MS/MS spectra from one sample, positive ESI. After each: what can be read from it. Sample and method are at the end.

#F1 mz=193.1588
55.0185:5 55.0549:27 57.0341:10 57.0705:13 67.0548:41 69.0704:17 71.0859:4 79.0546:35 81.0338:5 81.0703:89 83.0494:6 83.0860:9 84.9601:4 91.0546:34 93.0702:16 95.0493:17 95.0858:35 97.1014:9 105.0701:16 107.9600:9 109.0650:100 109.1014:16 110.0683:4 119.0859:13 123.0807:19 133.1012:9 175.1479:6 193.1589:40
Composition C13H21O+; not identified further. (p = 1.00). Retention 21.2 min.
Assigned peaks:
  55.0185: C3H3O+ loss of C10H18
  55.0549: C4H7+ loss of C9H14O
  57.0341: C3H5O+ loss of C10H16
  57.0705: C4H9+ loss of C9H12O
  67.0548: C5H7+ loss of C8H14O
  69.0704: C5H9+ loss of C8H12O
  71.0859: C5H11+ loss of C8H10O
  79.0546: C6H7+ loss of C7H14O
  81.0338: C5H5O+ loss of C8H16
  81.0703: C6H9+ loss of C7H12O
  83.0494: C5H7O+ loss of C8H14
  83.0860: C6H11+ loss of C7H10O
  91.0546: C7H7+ loss of C6H14O
  93.0702: C7H9+ loss of C6H12O
  95.0493: C6H7O+ loss of C7H14
  95.0858: C7H11+ loss of C6H10O
  97.1014: C7H13+ loss of C6H8O
  105.0701: C8H9+ loss of C5H12O
  109.0650: C7H9O+ loss of C6H12
  109.1014: C8H13+ loss of C5H8O
  119.0859: C9H11+ loss of C4H10O
  123.0807: C8H11O+ loss of C5H10
  133.1012: C10H13+ loss of C3H8O
  175.1479: C13H19+ loss of H2O
  193.1589: precursor

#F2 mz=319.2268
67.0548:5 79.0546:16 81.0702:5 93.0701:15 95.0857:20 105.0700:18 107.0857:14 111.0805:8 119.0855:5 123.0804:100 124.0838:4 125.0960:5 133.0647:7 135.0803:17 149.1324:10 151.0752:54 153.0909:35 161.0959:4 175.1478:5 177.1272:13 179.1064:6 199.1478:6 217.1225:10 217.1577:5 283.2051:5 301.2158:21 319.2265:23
Composition C20H31O3+; not identified further. (p = 0.99). Retention 21.3 min.
Assigned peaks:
  67.0548: C5H7+
  79.0546: C6H7+
  81.0702: C6H9+
  93.0701: C7H9+
  95.0857: C7H11+
  105.0700: C8H9+
  107.0857: C8H11+
  111.0805: C7H11O+
  119.0855: C9H11+
  123.0804: C8H11O+ loss of C12H20O2
  125.0960: C8H13O+ loss of C12H18O2
  133.0647: C9H9O+ loss of C11H22O2
  135.0803: C9H11O+ loss of C11H20O2
  149.1324: C11H17+ loss of C9H14O3
  151.0752: C9H11O2+ loss of C11H20O
  153.0909: C9H13O2+ loss of C11H18O
  161.0959: C11H13O+ loss of C9H18O2
  175.1478: C13H19+ loss of C7H12O3
  177.1272: C12H17O+ loss of C8H14O2
  179.1064: C11H15O2+ loss of C9H16O
  199.1478: C15H19+ loss of C5H12O3
  217.1225: C14H17O2+ loss of C6H14O
  283.2051: C20H27O+ loss of 2 H2O
  301.2158: C20H29O2+ loss of H2O
  319.2265: precursor

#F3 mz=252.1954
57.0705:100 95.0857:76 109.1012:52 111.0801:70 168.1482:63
Composition C15H26NO2+; not identified further. (p = 1.00). Retention 21.3 min.
Assigned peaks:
  57.0705: C4H9+ loss of C11H17NO2
  95.0857: C7H11+ loss of C8H15NO2
  109.1012: C8H13+ loss of C7H13NO2
  111.0801: C7H11O+ loss of C8H15NO

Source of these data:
Species: Pavona decussata
Acquired on: ThermoTM Q-ExactiveTM mass spectrometer
Preparation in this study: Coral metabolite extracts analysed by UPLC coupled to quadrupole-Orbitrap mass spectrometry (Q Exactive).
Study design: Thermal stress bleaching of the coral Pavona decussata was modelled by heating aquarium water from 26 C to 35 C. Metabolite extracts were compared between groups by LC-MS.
Run details: material: coral
Project: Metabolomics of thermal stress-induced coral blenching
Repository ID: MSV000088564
